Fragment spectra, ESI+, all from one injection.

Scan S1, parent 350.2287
350.2290 : 100 = precursor, 195.0984 : 33 = C9H16NaO3+, 109.1008 : 28 = C8H13+, 208.0938 : 19 = C9H15NNaO3+, 123.1166 : 17 = C9H15+, 95.0853 : 15 = C7H11+, 237.1447 : 14 = C12H22NaO3+, 332.2937 : 12, 97.0649 : 10 = C6H9O+, 123.0799 : 8 = C8H11O+, 97.1010 : 7 = C7H13+, 110.1039 : 7, 137.1318 : 7 = C10H17+, 151.1469 : 7 = C11H19+, 111.1169 : 6 = C8H15+, 333.2783 : 6, 121.1007 : 5 = C9H13+, 210.1483 : 4 = C12H20NO2+
Call: Ion C18H33NNaO4+, likely [M+Na]+ of C18H33NO4; structure open. Estimated probability 0.91. tR 18.3 min.
Chance of each structure for C18H33NO4 [M+Na]+: 10-nitrooleic acid, CCCCCCCCC(=CCCCCCCCC(=O)O)[N+](=O)[O-], p=0.41; 9-nitrooctadecenoic acid, CCCCCCCCC=C(CCCCCCCC(=O)O)[N+](=O)[O-], p=0.23; CCCCCCCCC(O)C(CC=CCCCCC=O)[N+](=O)[O-] (in silico), p=0.03; something else, p=0.33

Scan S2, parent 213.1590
153.1383 : 100 = C9H17N2+ loss of C2H4O2, 213.1591 : 79 = precursor, 98.0963 : 49 = C6H12N+, 112.1119 : 40 = C7H14N+, 138.1274 : 22 = C9H16N+ loss of C2H5NO2, 96.0807 : 7 = C6H10N+, 196.1690 : 4
Call: Ion C11H21N2O2+, likely [M+H]+ of C11H20N2O2; structure open. Estimated probability 0.90. tR 18.0 min.

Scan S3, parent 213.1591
153.1382 : 100 = C9H17N2+ loss of C2H4O2, 213.1590 : 84 = precursor, 98.0962 : 55 = C6H12N+, 112.1118 : 44 = C7H14N+, 138.1273 : 24 = C9H16N+ loss of C2H5NO2, 96.0806 : 8 = C6H10N+, 196.1689 : 5, 154.1223 : 3, 114.0911 : 3, 100.1119 : 3
Call: Ion C11H21N2O2+, likely [M+H]+ of C11H20N2O2; structure open. Estimated probability 0.90. tR 16.7 min.

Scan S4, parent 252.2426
140.1429 : 100 = C9H18N+, 153.1382 : 48 = C9H17N2+ loss of C6H13N, 252.2437 : 21 = precursor, 195.1850 : 19 = C12H23N2+ loss of C3H7N, 180.1741 : 13 = C12H22N+ loss of C3H8N2, 138.1274 : 10 = C9H16N+, 98.0962 : 6 = C6H12N+, 155.1539 : 6 = C9H19N2+ loss of C6H11N
Call: Ion C15H30N3+, likely [M+H]+ of C15H29N3; structure open. Estimated probability 0.98. tR 17.7 min.

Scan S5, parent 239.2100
239.2113 : 100 = precursor, 182.1535 : 23 = C11H20NO+ loss of C3H7N, 222.1846 : 10 = C14H24NO+ loss of NH3, 196.1691 : 8 = C12H22NO+ loss of C2H5N, 221.2009 : 8 = C14H25N2+ loss of H2O, 124.1118 : 5 = C8H14N+, 164.1431 : 4 = C11H18N+ loss of C3H9NO, 138.1274 : 4 = C9H16N+, 139.1113 : 3 = C9H15O+, 98.0963 : 2 = C6H12N+, 125.0958 : 2 = C8H13O+, 178.1587 : 2 = C12H20N+ loss of C2H7NO, 127.1306 : 1, 126.1273 : 1 = C8H16N+, 197.0405 : 1, 156.1380 : 1, 116.9677 : 1, 140.1260 : 1
Call: Ion C14H27N2O+, likely [M+H]+ of C14H26N2O; structure open. Estimated probability 0.72. tR 18.2 min.

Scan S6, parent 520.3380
184.0728 : 100 = C5H15NO4P+, 104.1068 : 47 = C5H14NO+, 520.3383 : 17 = precursor, 502.3278 : 8 = C26H49NO6P+ loss of H2O
Call: lysophosphatidylcholine; LPC 18:2; C26H50NO7P; [M+H]+. tR 18.1 min.

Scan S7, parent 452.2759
311.2569 : 100 = C19H35O3+, 163.1322 : 28 = C8H19O3+, 145.1218 : 25 = C8H17O2+, 155.0696 : 19 = C8H11O3+, 317.1943 : 16, 217.1063 : 10, 255.1589 : 8 = C14H23O4+, 261.1326 : 5, 157.0856 : 5 = C8H13O3+, 280.2628 : 5 = C18H34NO+, 155.0092 : 4, 111.0439 : 3, 237.2195 : 3
Call: LPE 16:1, C21H42NO7P, [M+H]+; lysophosphatidylethanolamine by its class-specific fragments. tR 17.0 min.

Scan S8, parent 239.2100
239.2115 : 100 = precursor, 182.1537 : 38 = C11H20NO+ loss of C3H7N, 222.1848 : 15 = C14H24NO+ loss of NH3, 196.1693 : 12 = C12H22NO+ loss of C2H5N, 221.2011 : 10 = C14H25N2+ loss of H2O, 124.1119 : 8 = C8H14N+, 164.1432 : 7 = C11H18N+ loss of C3H9NO, 138.1275 : 7 = C9H16N+, 139.1115 : 6 = C9H15O+, 125.0959 : 5 = C8H13O+, 98.0963 : 4 = C6H12N+, 178.1589 : 3 = C12H20N+ loss of C2H7NO, 126.1275 : 2 = C8H16N+, 127.1307 : 2, 165.1271 : 2 = C11H17O+ loss of C3H10N2, 140.1259 : 1, 156.1380 : 1, 116.9677 : 1
Call: Ion C14H27N2O+, likely [M+H]+ of C14H26N2O; structure open. Estimated probability 0.72. tR 17.2 min.

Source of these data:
Organism: Homo sapiens
Acquired on: LTQ Orbitrap Velos
Extract: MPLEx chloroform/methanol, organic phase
Time: 48 h
Method: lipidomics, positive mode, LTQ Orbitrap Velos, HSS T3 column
Treatment: mock infection
Material: primary human airway epithelial cells
Project: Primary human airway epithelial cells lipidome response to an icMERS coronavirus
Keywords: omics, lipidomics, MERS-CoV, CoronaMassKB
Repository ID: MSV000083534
